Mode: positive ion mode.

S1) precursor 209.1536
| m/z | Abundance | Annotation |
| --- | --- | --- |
| 81.071 | 39 | C6H9+ (C7H12O2 lost) |
| 85.065 | 20 | C5H9O+ (C8H12O lost) |
| 93.070 | 21 | C7H9+ (C6H12O2 lost) |
| 95.086 | 81 | C7H11+ (C6H10O2 lost) |
| 97.065 | 21 | C6H9O+ (C7H12O lost) |
| 105.070 | 38 | C8H9+ (C5H12O2 lost) |
| 107.086 | 100 | C8H11+ (C5H10O2 lost) |
| 121.101 | 23 |  |
| 131.086 | 32 | C10H11+ (C3H10O2 lost) |
| 133.101 | 74 |  |
| 151.112 | 35 | C10H15O+ (C3H6O lost) |
| 173.133 | 47 | C13H17+ (2 H2O lost) |
| 191.143 | 29 | C13H19O+ (H2O lost) |
| 209.153 | 29 | C13H21O2+ precursor |
-> Ion formula C13H21O2+; adduct and structure open. RT 8.9 min.

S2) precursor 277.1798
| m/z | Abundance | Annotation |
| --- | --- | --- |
| 81.071 | 17 | C6H9+ (C11H16O3 lost) |
| 107.086 | 10 | C8H11+ (C9H14O3 lost) |
| 109.065 | 11 | C7H9O+ (C10H16O2 lost) |
| 111.045 | 12 | C6H7O2+ (C11H18O lost) |
| 133.101 | 9 |  |
| 137.060 | 100 | C8H9O2+ (C9H16O lost) |
| 161.096 | 12 | C11H13O+ (C6H12O2 lost) |
| 175.112 | 9 | C12H15O+ (C5H10O2 lost) |
| 217.123 | 11 | C14H17O2+ (C3H8O lost) |
| 231.138 | 11 | C15H19O2+ (C2H6O lost) |
| 231.175 | 13 | C16H23O+ (CH2O2 lost) |
| 259.133 | 14 |  |
| 259.170 | 11 | C17H23O2+ (H2O lost) |
| 277.180 | 26 | C17H25O3+ precursor |
-> Ion formula C17H25O3+; adduct and structure open. RT 8.9 min.

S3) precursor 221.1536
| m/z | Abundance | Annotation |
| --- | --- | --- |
| 105.070 | 7 | C8H9+ (C6H12O2 lost) |
| 119.086 | 9 | C9H11+ (C5H10O2 lost) |
| 121.101 | 58 |  |
| 123.081 | 37 | C8H11O+ (C6H10O lost) |
| 131.086 | 5 | C10H11+ (C4H10O2 lost) |
| 145.101 | 7 |  |
| 147.117 | 100 | C11H15+ (C3H6O2 lost) |
| 161.096 | 4 |  |
| 163.112 | 60 | C11H15O+ (C3H6O lost) |
| 165.091 | 43 | C10H13O2+ (C4H8 lost) |
| 171.117 | 5 | C13H15+ (CH6O2 lost) |
| 174.104 | 4 |  |
| 189.127 | 68 | C13H17O+ (CH4O lost) |
| 221.154 | 67 | C14H21O2+ precursor |
-> Ion formula C14H21O2+; adduct and structure open. RT 8.9 min.

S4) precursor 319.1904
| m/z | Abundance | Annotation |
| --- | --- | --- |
| 105.070 | 27 | C8H9+ |
| 107.086 | 40 | C8H11+ |
| 119.086 | 34 | C9H11+ |
| 133.102 | 26 |  |
| 135.081 | 26 |  |
| 145.101 | 34 |  |
| 157.101 | 26 | C12H13+ (C7H14O4 lost) |
| 171.117 | 27 | C13H15+ (C6H12O4 lost) |
| 217.123 | 26 | C14H17O2+ (C5H10O2 lost) |
| 255.175 | 34 | C18H23O+ (CH2O2 + H2O lost) |
| 273.185 | 45 | C18H25O2+ (CH2O2 lost) |
| 301.143 | 38 |  |
| 301.180 | 75 | C19H25O3+ (H2O lost) |
| 319.190 | 100 | C19H27O4+ precursor |
-> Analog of parthenolide (C=C1C(=O)OC2C1CCC(C)=CCCC1(C)OC21); mass difference +70.0419, +C4H6O. That gives C19H26O4 ([M+H]+). Treat the relationship as a lead only. RT 8.9 min.

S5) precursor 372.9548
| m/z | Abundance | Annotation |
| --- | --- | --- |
| 81.071 | 5 | C6H9+ |
| 93.070 | 5 | C7H9+ |
| 95.086 | 6 | C7H11+ |
| 107.086 | 6 | C8H11+ |
| 109.065 | 5 | C7H9O+ |
| 119.086 | 6 | C9H11+ |
| 133.101 | 5 |  |
| 145.101 | 6 |  |
| 220.984 | 55 | C10H8BrN+• |
| 256.227 | 13 |  |
| 270.243 | 5 |  |
| 299.902 | 100 | C10H8Br2N+ (C3H7NO lost) |
| 355.190 | 9 |  |
| 372.954 | 7 | C13H15Br2N2O+ precursor |
-> Ion C13H15Br2N2O+, likely [M+H]+ of C13H14Br2N2O; structure open. Class: Indoles and derivatives. RT 9.0 min.

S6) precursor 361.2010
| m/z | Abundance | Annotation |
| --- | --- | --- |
| 81.071 | 28 | C6H9+ |
| 93.070 | 33 | C7H9+ |
| 95.086 | 32 | C7H11+ |
| 105.070 | 33 | C8H9+ |
| 107.086 | 36 | C8H11+ |
| 119.086 | 32 | C9H11+ |
| 133.101 | 31 |  |
| 145.101 | 25 |  |
| 157.102 | 31 | C12H13+ |
| 161.096 | 26 | C11H13O+ |
| 315.197 | 30 | C20H27O3+ (CH2O2 lost) |
| 325.180 | 25 | C21H25O3+ (2 H2O lost) |
| 343.191 | 38 | C21H27O4+ (H2O lost) |
| 361.201 | 100 | C21H29O5+ precursor |
-> Ion formula C21H29O5+; adduct and structure open. RT 9.0 min.

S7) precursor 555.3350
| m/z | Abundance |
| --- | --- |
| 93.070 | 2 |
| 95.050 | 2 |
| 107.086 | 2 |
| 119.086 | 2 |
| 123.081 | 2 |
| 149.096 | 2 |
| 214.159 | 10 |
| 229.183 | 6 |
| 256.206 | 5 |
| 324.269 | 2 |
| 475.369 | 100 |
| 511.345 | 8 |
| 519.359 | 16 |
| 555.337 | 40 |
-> Unknown. RT 9.0 min.

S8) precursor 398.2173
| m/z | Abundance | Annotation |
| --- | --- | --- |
| 79.055 | 51 | C6H7+ |
| 81.070 | 41 | C6H9+ |
| 91.055 | 60 | C7H7+ |
| 93.070 | 42 | C7H9+ |
| 95.086 | 39 | C7H11+ |
| 105.070 | 54 | C8H9+ |
| 107.086 | 95 | C8H11+ |
| 117.070 | 82 | C9H9+ |
| 130.098 | 41 |  |
| 131.086 | 100 | C10H11+ |
| 133.101 | 82 |  |
| 145.050 | 39 | C6H9O4+ |
| 145.101 | 52 |  |
| 173.133 | 92 | C13H17+ |
-> Ion C20H32NO7+, likely [M+NH4]+ of C20H28O7; structure open. RT 9.0 min.

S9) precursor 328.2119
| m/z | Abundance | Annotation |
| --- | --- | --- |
| 81.071 | 16 | C6H9+ |
| 93.070 | 16 | C7H9+ |
| 95.086 | 25 | C7H11+ |
| 97.065 | 21 | C6H9O+ |
| 113.096 | 26 | C7H13O+ |
| 149.096 | 15 | C10H13O+ (C7H17NO4 lost) |
| 155.107 | 100 | C9H15O2+ (C8H15NO3 lost) |
| 158.118 | 31 | C8H16NO2+ (C9H14O3 lost) |
| 176.128 | 14 | C8H18NO3+ (C9H12O2 lost) |
| 229.159 | 24 | C16H21O+ (CH9NO4 lost) |
| 247.169 | 18 |  |
| 275.164 | 49 | C17H23O3+ (2 H2O + NH3 lost) |
| 293.176 | 39 | C17H25O4+ (H2O + NH3 lost) |
| 311.185 | 15 | C17H27O5+ (NH3 lost) |
-> Ion formula C17H30NO5+; adduct and structure open. RT 9.0 min.

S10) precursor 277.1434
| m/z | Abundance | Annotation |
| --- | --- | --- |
| 151.076 | 13 | C9H11O2+ (C7H10O2 lost) |
| 165.091 | 26 | C10H13O2+ (C6H8O2 lost) |
| 171.138 | 62 |  |
| 189.091 | 27 | C12H13O2+ (C4H8O2 lost) |
| 189.127 | 14 | C13H17O+ (C3H4O3 lost) |
| 203.107 | 20 | C13H15O2+ (C3H6O2 lost) |
| 213.128 | 16 | C15H17O+ (CH2O2 + H2O lost) |
| 215.107 | 22 | C14H15O2+ (C2H6O2 lost) |
| 217.122 | 29 | C14H17O2+ (C2H4O2 lost) |
| 231.138 | 100 | C15H19O2+ (CH2O2 lost) |
| 235.169 | 38 |  |
| 241.122 | 34 | C16H17O2+ (2 H2O lost) |
| 259.133 | 67 | C16H19O3+ (H2O lost) |
| 277.144 | 45 | C16H21O4+ precursor |
-> Ion formula C16H21O4+; adduct and structure open. RT 9.0 min.

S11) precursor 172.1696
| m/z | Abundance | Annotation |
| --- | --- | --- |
| 81.070 | 1 |  |
| 83.086 | 1 |  |
| 85.102 | 1 | C6H13+ (C4H9NO lost) |
| 86.061 | 1 |  |
| 88.076 | 24 | C4H10NO+ (C6H12 lost) |
| 95.086 | 1 | C7H11+ (C3H11NO lost) |
| 100.076 | 1 | C5H10NO+ (C5H12 lost) |
| 100.112 | 1 |  |
| 101.116 | 1 |  |
| 102.092 | 14 | C5H12NO+ (C5H10 lost) |
| 109.102 | 2 | C8H13+ (C2H9NO lost) |
| 116.107 | 4 | C6H14NO+ (C4H8 lost) |
| 172.170 | 100 | C10H22NO+ precursor |
-> Ion C10H22NO+, likely [M+H]+ of C10H21NO; structure open. RT 9.1 min.
Ranked candidates for C10H21NO [M+H]+: 0.12 Decanamide, CCCCCCCCCC(N)=O | 0.07 N,N-Dimethyloctanamide, CCCCCCCC(=O)N(C)C | 0.81 something else

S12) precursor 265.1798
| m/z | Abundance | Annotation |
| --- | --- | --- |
| 95.086 | 23 | C7H11+ (C9H14O3 lost) |
| 107.086 | 28 | C8H11+ (C8H14O3 lost) |
| 119.086 | 23 | C9H11+ (C7H14O3 lost) |
| 133.101 | 21 |  |
| 135.081 | 28 | C9H11O+ (C7H14O2 lost) |
| 145.101 | 35 |  |
| 159.117 | 27 | C12H15+ (C4H10O3 lost) |
| 163.112 | 43 | C11H15O+ (C5H10O2 lost) |
| 187.112 | 22 | C13H15O+ (C3H10O2 lost) |
| 205.122 | 43 | C13H17O2+ (C3H8O lost) |
| 219.174 | 39 | C15H23O+ (CH2O2 lost) |
| 229.159 | 27 | C16H21O+ (2 H2O lost) |
| 247.169 | 74 | C16H23O2+ (H2O lost) |
| 265.180 | 100 | C16H25O3+ precursor |
-> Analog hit: Damsin | C=C1C(=O)OC2C1CCC(C)C1CCC(=O)C12C | [M+H]+ | delta +16.0313 | +CH4. Ion C16H25O3+, neutral C16H24O3. The scaffold is a hypothesis. RT 9.1 min.

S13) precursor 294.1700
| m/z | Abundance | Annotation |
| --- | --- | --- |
| 93.070 | 15 | C7H9+ |
| 165.091 | 17 | C10H13O2+ (C6H11NO2 lost) |
| 171.138 | 24 | C10H19O2+ (C6H5NO2 lost) |
| 189.091 | 14 | C12H13O2+ (C4H11NO2 lost) |
| 203.107 | 13 | C13H15O2+ (C3H9NO2 lost) |
| 213.128 | 12 | C15H17O+ (CH7NO3 lost) |
| 215.107 | 17 | C14H15O2+ (C2H9NO2 lost) |
| 217.123 | 21 | C14H17O2+ (C2H7NO2 lost) |
| 231.138 | 95 | C15H19O2+ (CH5NO2 lost) |
| 241.122 | 32 | C16H17O2+ (2 H2O + NH3 lost) |
| 259.133 | 92 | C16H19O3+ (H2O + NH3 lost) |
| 259.169 | 15 |  |
| 277.144 | 100 | C16H21O4+ (NH3 lost) |
| 277.180 | 13 |  |
-> Ion C16H24NO4+, likely [M+NH4]+ of C16H20O4; structure open. RT 9.1 min.
Ranked candidates for C16H20O4 [M+NH4]+: 0.24 CC1=C(C)C(=O)C(CCC2(C)CCC(=O)O2)=C(C)C1=O | 0.16 CC(=CCC1=C(C)C(=O)C(C)=C(C)C1=O)CCC(=O)O | 0.60 something else

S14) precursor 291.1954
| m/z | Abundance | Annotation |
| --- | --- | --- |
| 85.065 | 10 | C5H9O+ |
| 95.086 | 9 | C7H11+ (C11H16O3 lost) |
| 107.086 | 8 | C8H11+ (C10H16O3 lost) |
| 133.101 | 13 |  |
| 171.117 | 12 | C13H15+ (C5H12O3 lost) |
| 175.112 | 17 | C12H15O+ (C6H12O2 lost) |
| 203.143 | 11 | C14H19O+ (C4H8O2 lost) |
| 213.164 | 12 | C16H21+ (C2H6O3 lost) |
| 229.159 | 14 | C16H21O+ (C2H6O2 lost) |
| 231.139 | 12 | C15H19O2+ (C3H8O lost) |
| 231.174 | 31 | C16H23O+ (C2H4O2 lost) |
| 255.174 | 15 | C18H23O+ (2 H2O lost) |
| 273.185 | 100 | C18H25O2+ (H2O lost) |
| 291.195 | 47 | C18H27O3+ precursor |
-> Ion C18H27O3+, likely [M+H]+ of C18H26O3; structure open. RT 9.1 min.

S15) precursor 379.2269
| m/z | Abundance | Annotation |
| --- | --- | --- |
| 81.071 | 11 | C6H9+ |
| 93.070 | 11 | C7H9+ |
| 95.086 | 14 | C7H11+ |
| 105.070 | 17 | C8H9+ |
| 107.086 | 14 | C8H11+ |
| 119.086 | 22 | C9H11+ |
| 131.086 | 11 | C10H11+ |
| 133.101 | 100 |  |
| 145.101 | 22 |  |
| 147.081 | 11 | C10H11O+ |
| 157.101 | 13 | C12H13+ |
| 159.117 | 12 | C12H15+ |
| 171.117 | 15 | C13H15+ |
| 199.112 | 12 | C14H15O+ (C11H16O2 lost) |
-> Ion formula C25H31O3+; adduct and structure open. RT 9.1 min.

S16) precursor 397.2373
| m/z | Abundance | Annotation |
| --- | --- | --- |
| 93.070 | 75 | C7H9+ |
| 95.050 | 68 | C6H7O+ |
| 95.086 | 79 | C7H11+ |
| 105.070 | 74 | C8H9+ |
| 107.086 | 74 | C8H11+ |
| 109.065 | 68 | C7H9O+ |
| 109.102 | 76 | C8H13+ |
| 119.086 | 87 | C9H11+ |
| 121.102 | 82 |  |
| 133.101 | 98 |  |
| 145.101 | 68 |  |
| 161.096 | 86 | C11H13O+ |
| 171.117 | 100 | C13H15+ |
| 199.112 | 69 | C14H15O+ (C11H18O3 lost) |
-> Ion formula C25H33O4+; adduct and structure open. RT 9.1 min.

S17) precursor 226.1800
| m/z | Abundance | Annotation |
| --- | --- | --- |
| 81.070 | 29 | C6H9+ (C7H15NO2 lost) |
| 83.086 | 25 | C6H11+ (C7H13NO2 lost) |
| 93.070 | 13 | C7H9+ (C6H15NO2 lost) |
| 95.086 | 27 | C7H11+ (C6H13NO2 lost) |
| 97.102 | 17 | C7H13+ (C6H11NO2 lost) |
| 107.086 | 22 | C8H11+ (C5H13NO2 lost) |
| 121.101 | 19 |  |
| 163.148 | 38 | C12H19+ (CH5NO2 lost) |
| 173.132 | 11 | C13H17+ (2 H2O + NH3 lost) |
| 180.175 | 84 | C12H22N+ (CH2O2 lost) |
| 181.159 | 13 | C12H21O+ (CH3NO lost) |
| 198.185 | 11 |  |
| 208.170 | 17 | C13H22NO+ (H2O lost) |
| 226.180 | 100 | C13H24NO2+ precursor |
-> Level 3: related to the [M+H-H2O]+ ion of Brassylic acid, O=C(O)CCCCCCCCCCCC(=O)O, with +HN -O (-0.9840 Da). Ion formula C13H24NO2+. Likely change: O replaced by NH (such as acid to amide). The formula is firmer than the structure. RT 9.1 min.

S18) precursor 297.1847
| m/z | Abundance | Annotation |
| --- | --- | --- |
| 95.086 | 18 | C7H11+ |
| 105.070 | 17 | C8H9+ (C12H16O2 lost) |
| 107.086 | 23 | C8H11+ (C12H14O2 lost) |
| 119.086 | 36 | C9H11+ (C11H14O2 lost) |
| 121.101 | 20 |  |
| 133.101 | 23 |  |
| 145.101 | 32 |  |
| 159.117 | 32 | C12H15+ (C8H10O2 lost) |
| 201.164 | 21 | C15H21+ (C5H4O2 lost) |
| 209.133 | 22 | C16H17+ (C4H8O2 lost) |
| 247.169 | 61 | C16H23O2+ (C4H2 lost) |
| 251.181 | 17 | C19H23+ (CH2O2 lost) |
| 279.200 | 16 |  |
| 297.185 | 100 | C20H25O2+ precursor |
-> Ion formula C20H25O2+; adduct and structure open. RT 9.1 min.

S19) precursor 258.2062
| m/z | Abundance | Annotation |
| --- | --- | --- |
| 81.070 | 10 | C6H9+ (C8H19NO3 lost) |
| 83.086 | 7 | C6H11+ (C8H17NO3 lost) |
| 93.070 | 5 | C7H9+ (C7H19NO3 lost) |
| 95.086 | 9 | C7H11+ (C7H17NO3 lost) |
| 97.102 | 6 | C7H13+ (C7H15NO3 lost) |
| 107.086 | 8 | C8H11+ (C6H17NO3 lost) |
| 121.101 | 8 |  |
| 163.148 | 21 | C12H19+ (C2H9NO3 lost) |
| 173.133 | 8 | C13H17+ (CH11NO3 lost) |
| 180.175 | 24 | C12H22N+ (C2H6O3 lost) |
| 181.159 | 9 | C12H21O+ (C2H7NO2 lost) |
| 198.185 | 3 |  |
| 208.170 | 9 | C13H22NO+ (CH6O2 lost) |
| 226.180 | 100 | C13H24NO2+ (CH4O lost) |
-> Ion formula C14H28NO3+; adduct and structure open. Class: Fatty Acyls. RT 9.1 min.

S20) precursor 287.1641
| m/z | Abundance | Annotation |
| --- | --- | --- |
| 83.050 | 56 | C5H7O+ |
| 109.102 | 7 | C8H13+ (C10H10O3 lost) |
| 137.096 | 21 | C9H13O+ (C9H10O2 lost) |
| 149.060 | 100 | C9H9O2+ (C9H14O lost) |
| 157.101 | 7 | C12H13+ (C6H10O3 lost) |
| 177.091 | 8 | C11H13O2+ (C7H10O lost) |
| 189.091 | 9 | C12H13O2+ (C6H10O lost) |
| 203.107 | 21 | C13H15O2+ (C5H8O lost) |
| 205.123 | 10 | C13H17O2+ (C5H6O lost) |
| 227.143 | 9 | C16H19O+ (C2H4O2 lost) |
| 231.102 | 10 | C14H15O3+ (C4H8 lost) |
| 245.154 | 27 | C16H21O2+ (C2H2O lost) |
| 269.154 | 14 | C18H21O2+ (H2O lost) |
| 287.164 | 97 | C18H23O3+ precursor |
-> Ion formula C18H23O3+; adduct and structure open. RT 9.2 min.

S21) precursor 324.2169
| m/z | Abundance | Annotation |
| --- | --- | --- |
| 95.086 | 6 | C7H11+ |
| 97.065 | 11 | C6H9O+ |
| 109.065 | 5 | C7H9O+ |
| 113.096 | 21 | C7H13O+ |
| 151.075 | 8 | C9H11O2+ (C9H19NO2 lost) |
| 151.112 | 2 |  |
| 155.107 | 100 | C9H15O2+ (C9H15NO2 lost) |
| 163.112 | 2 |  |
| 173.096 | 2 |  |
| 205.122 | 5 | C13H17O2+ (C5H13NO2 lost) |
| 231.138 | 9 | C15H19O2+ (C3H11NO2 lost) |
| 233.154 | 4 |  |
| 249.148 | 8 | C15H21O3+ (C3H9NO lost) |
| 307.190 | 3 |  |
-> Ion formula C18H30NO4+; adduct and structure open. RT 9.2 min.

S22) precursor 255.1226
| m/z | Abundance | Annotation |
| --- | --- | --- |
| 107.086 | 3 |  |
| 109.102 | 5 | C8H13+ (C5H6O5 lost) |
| 111.044 | 9 | C6H7O2+ (C7H12O3 lost) |
| 121.101 | 4 |  |
| 125.060 | 3 |  |
| 153.055 | 14 | C8H9O3+ (C5H10O2 lost) |
| 181.050 | 3 |  |
| 181.122 | 6 | C11H17O2+ (C2H2O3 lost) |
| 191.107 | 8 | C12H15O2+ (CH2O2 + H2O lost) |
| 191.179 | 4 |  |
| 209.117 | 100 | C12H17O3+ (CH2O2 lost) |
| 219.174 | 4 |  |
| 237.112 | 31 | C13H17O4+ (H2O lost) |
| 237.185 | 6 |  |
-> Ion C13H19O5+, likely [M+H]+ of C13H18O5; structure open. RT 9.2 min.

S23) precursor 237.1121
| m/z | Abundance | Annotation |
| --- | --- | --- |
| 83.050 | 6 | C5H7O+ (C8H10O3 lost) |
| 107.086 | 4 | C8H11+ (C5H6O4 lost) |
| 111.044 | 22 | C6H7O2+ (C7H10O2 lost) |
| 121.101 | 5 |  |
| 125.060 | 6 | C7H9O2+ (C6H8O2 lost) |
| 153.055 | 20 | C8H9O3+ (C5H8O lost) |
| 163.112 | 6 | C11H15O+ (C2H2O3 lost) |
| 177.128 | 6 |  |
| 181.050 | 6 | C9H9O4+ (C4H8 lost) |
| 181.122 | 11 | C11H17O2+ (C2O2 lost) |
| 191.107 | 18 | C12H15O2+ (CH2O2 lost) |
| 205.123 | 9 |  |
| 209.117 | 100 | C12H17O3+ (CO lost) |
| 237.111 | 11 | C13H17O4+ precursor |
-> Ion formula C13H17O4+; adduct and structure open. RT 9.2 min.

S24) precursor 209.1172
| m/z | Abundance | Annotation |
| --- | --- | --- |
| 83.050 | 15 | C5H7O+ (C7H10O2 lost) |
| 93.070 | 8 | C7H9+ (C5H8O3 lost) |
| 97.065 | 9 | C6H9O+ (C6H8O2 lost) |
| 107.086 | 7 | C8H11+ (C4H6O3 lost) |
| 109.029 | 9 | C6H5O2+ (C6H12O lost) |
| 111.044 | 25 | C6H7O2+ (C6H10O lost) |
| 125.060 | 18 | C7H9O2+ (C5H8O lost) |
| 145.101 | 7 |  |
| 149.096 | 9 | C10H13O+ (C2H4O2 lost) |
| 153.055 | 27 | C8H9O3+ (C4H8 lost) |
| 163.112 | 17 | C11H15O+ (CH2O2 lost) |
| 181.122 | 28 | C11H17O2+ (CO lost) |
| 191.107 | 25 | C12H15O2+ (H2O lost) |
| 209.117 | 100 | C12H17O3+ precursor |
-> Ion formula C12H17O3+; adduct and structure open. RT 9.2 min.

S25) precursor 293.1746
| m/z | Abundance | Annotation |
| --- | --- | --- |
| 95.086 | 11 | C7H11+ (C10H14O4 lost) |
| 111.044 | 10 | C6H7O2+ (C11H18O2 lost) |
| 119.086 | 10 | C9H11+ (C8H14O4 lost) |
| 153.055 | 16 | C8H9O3+ (C9H16O lost) |
| 159.117 | 8 | C12H15+ (C5H10O4 lost) |
| 181.049 | 27 | C9H9O4+ (C8H16 lost) |
| 191.107 | 26 | C12H15O2+ (C5H10O2 lost) |
| 209.117 | 74 | C12H17O3+ (C5H8O lost) |
| 219.101 | 15 | C13H15O3+ (C4H10O lost) |
| 237.112 | 100 | C13H17O4+ (C4H8 lost) |
| 247.169 | 9 | C16H23O2+ (CH2O2 lost) |
| 275.165 | 9 | C17H23O3+ (H2O lost) |
| 275.202 | 9 |  |
| 293.175 | 14 | C17H25O4+ precursor |
-> Ion C17H25O4+, likely [M+H]+ of C17H24O4; structure open. RT 9.2 min.

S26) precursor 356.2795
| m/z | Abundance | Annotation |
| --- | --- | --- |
| 80.050 | 7 | C5H6N+ |
| 82.066 | 16 | C5H8N+ |
| 94.066 | 9 | C6H8N+ |
| 95.050 | 7 | C6H7O+ |
| 107.086 | 9 | C8H11+ |
| 109.065 | 100 | C7H9O+ |
| 112.076 | 11 | C6H10NO+ |
| 145.101 | 7 |  |
| 146.096 | 7 | C10H12N+ |
| 149.096 | 7 | C10H13O+ |
| 192.115 | 8 |  |
| 209.117 | 14 |  |
| 237.112 | 22 |  |
| 311.186 | 11 |  |
-> Ion formula C20H38NO4+; adduct and structure open. RT 9.2 min.

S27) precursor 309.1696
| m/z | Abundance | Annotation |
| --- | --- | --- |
| 95.086 | 6 | C7H11+ |
| 107.086 | 6 | C8H11+ |
| 109.102 | 7 | C8H13+ |
| 119.086 | 7 | C9H11+ (C8H14O5 lost) |
| 133.101 | 6 |  |
| 165.092 | 5 | C10H13O2+ (C7H12O3 lost) |
| 207.101 | 15 |  |
| 234.158 | 8 |  |
| 263.164 | 98 | C16H23O3+ (CH2O2 lost) |
| 273.185 | 6 |  |
| 274.188 | 6 |  |
| 291.159 | 100 | C17H23O4+ (H2O lost) |
| 291.194 | 7 |  |
| 309.173 | 10 | C17H25O5+ precursor |
-> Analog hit: a known compound | CC(C(=O)O)=C1CCC2(C)CCC(O)C(C)C2C1=O | [M+H]+ | delta +42.0106 | +C2H2O. So [M+H]+ of C17H24O5. Treat the relationship as a lead only. RT 9.3 min.

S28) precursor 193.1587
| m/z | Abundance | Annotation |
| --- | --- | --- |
| 81.071 | 35 | C6H9+ (C7H12O lost) |
| 91.055 | 19 | C7H7+ (C6H14O lost) |
| 93.070 | 36 | C7H9+ (C6H12O lost) |
| 95.086 | 55 | C7H11+ (C6H10O lost) |
| 105.070 | 35 | C8H9+ (C5H12O lost) |
| 107.086 | 26 | C8H11+ (C5H10O lost) |
| 109.102 | 32 | C8H13+ (C5H8O lost) |
| 119.086 | 49 | C9H11+ (C4H10O lost) |
| 133.101 | 78 |  |
| 135.117 | 18 | C10H15+ (C3H6O lost) |
| 147.117 | 42 | C11H15+ (C2H6O lost) |
| 149.133 | 21 | C11H17+ (C2H4O lost) |
| 175.148 | 100 | C13H19+ (H2O lost) |
| 193.159 | 99 | C13H21O+ precursor |
-> Ion formula C13H21O+; adduct and structure open. Possibly formed in the source. RT 9.4 min.

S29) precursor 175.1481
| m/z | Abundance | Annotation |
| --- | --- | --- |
| 81.071 | 20 | C6H9+ (C7H10 lost) |
| 91.055 | 33 | C7H7+ (C6H12 lost) |
| 93.070 | 19 | C7H9+ (C6H10 lost) |
| 95.086 | 15 | C7H11+ (C6H8 lost) |
| 105.070 | 42 | C8H9+ (C5H10 lost) |
| 119.086 | 69 | C9H11+ (C4H8 lost) |
| 129.070 | 14 |  |
| 131.085 | 12 | C10H11+ (C3H8 lost) |
| 133.101 | 62 |  |
| 142.078 | 16 |  |
| 147.080 | 16 |  |
| 147.117 | 35 | C11H15+ (C2H4 lost) |
| 157.101 | 25 |  |
| 175.148 | 100 | C13H19+ precursor |
-> Ion formula C13H19+; adduct and structure open. Possibly formed in the source. RT 9.4 min.

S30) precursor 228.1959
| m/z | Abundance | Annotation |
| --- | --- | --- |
| 81.071 | 42 | C6H9+ (C7H17NO2 lost) |
| 83.086 | 34 | C6H11+ (C7H15NO2 lost) |
| 93.070 | 13 | C7H9+ (C6H17NO2 lost) |
| 95.086 | 100 | C7H11+ (C6H15NO2 lost) |
| 97.102 | 25 | C7H13+ (C6H13NO2 lost) |
| 109.102 | 63 | C8H13+ (C5H13NO2 lost) |
| 111.081 | 10 | C7H11O+ (C6H15NO lost) |
| 119.086 | 20 | C9H11+ (C4H15NO2 lost) |
| 133.101 | 23 |  |
| 147.117 | 14 | C11H15+ (C2H11NO2 lost) |
| 151.148 | 11 | C11H19+ (C2H7NO2 lost) |
| 175.148 | 68 | C13H19+ (2 H2O + NH3 lost) |
| 193.159 | 27 | C13H21O+ (H2O + NH3 lost) |
| 228.196 | 11 | C13H26NO2+ precursor |
-> Ion formula C13H26NO2+; adduct and structure open. Class: Fatty Acyls. RT 9.4 min.

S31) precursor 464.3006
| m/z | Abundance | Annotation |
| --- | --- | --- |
| 95.086 | 66 | C7H11+ |
| 106.050 | 56 | C3H8NO3+ |
| 107.086 | 78 | C8H11+ |
| 109.102 | 100 | C8H13+ |
| 119.086 | 56 | C9H11+ |
| 121.101 | 93 |  |
| 133.101 | 75 |  |
| 135.117 | 93 | C10H15+ |
| 145.101 | 72 |  |
| 151.112 | 69 | C10H15O+ |
| 159.117 | 73 | C12H15+ |
| 171.117 | 59 | C13H15+ |
| 185.133 | 59 | C14H17+ |
| 428.280 | 59 | C26H38NO4+ (2 H2O lost) |
-> Ion C26H42NO6+, likely [M+H]+ of C26H41NO6; structure open. RT 9.4 min.

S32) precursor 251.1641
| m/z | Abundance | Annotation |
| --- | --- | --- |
| 95.086 | 39 | C7H11+ (C8H12O3 lost) |
| 107.086 | 47 | C8H11+ (C7H12O3 lost) |
| 109.102 | 38 | C8H13+ (C7H10O3 lost) |
| 121.101 | 39 |  |
| 135.081 | 53 | C9H11O+ (C6H12O2 lost) |
| 159.117 | 46 | C12H15+ (C3H8O3 lost) |
| 165.091 | 67 | C10H13O2+ (C5H10O lost) |
| 173.133 | 40 | C13H17+ (C2H6O3 lost) |
| 177.128 | 39 | C12H17O+ (C3H6O2 lost) |
| 191.143 | 73 | C13H19O+ (C2H4O2 lost) |
| 219.138 | 50 | C14H19O2+ (CH4O lost) |
| 223.132 | 43 |  |
| 233.154 | 93 | C15H21O2+ (H2O lost) |
| 251.165 | 100 | C15H23O3+ precursor |
-> Ion formula C15H23O3+; adduct and structure open. RT 9.4 min.

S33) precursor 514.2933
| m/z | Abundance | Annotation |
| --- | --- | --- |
| 81.071 | 9 | C6H9+ |
| 86.097 | 25 | C5H12N+ |
| 95.050 | 9 | C6H7O+ |
| 95.086 | 15 | C7H11+ |
| 104.107 | 78 | C5H14NO+ |
| 107.086 | 11 | C8H11+ |
| 109.065 | 9 | C7H9O+ |
| 119.086 | 12 | C9H11+ |
| 121.101 | 13 |  |
| 125.000 | 10 | C2H6O4P+ |
| 126.022 | 9 |  |
| 133.101 | 11 |  |
| 184.074 | 100 | C5H15NO4P+ |
| 514.294 | 18 | C26H45NO7P+ precursor |
-> lysophosphatidylcholine; LPC 18:5; C26H44NO7P; [M+H]+. RT 9.4 min.

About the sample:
Source given for the study: environmental samples
Mass spectrometer: Q Exactive
Study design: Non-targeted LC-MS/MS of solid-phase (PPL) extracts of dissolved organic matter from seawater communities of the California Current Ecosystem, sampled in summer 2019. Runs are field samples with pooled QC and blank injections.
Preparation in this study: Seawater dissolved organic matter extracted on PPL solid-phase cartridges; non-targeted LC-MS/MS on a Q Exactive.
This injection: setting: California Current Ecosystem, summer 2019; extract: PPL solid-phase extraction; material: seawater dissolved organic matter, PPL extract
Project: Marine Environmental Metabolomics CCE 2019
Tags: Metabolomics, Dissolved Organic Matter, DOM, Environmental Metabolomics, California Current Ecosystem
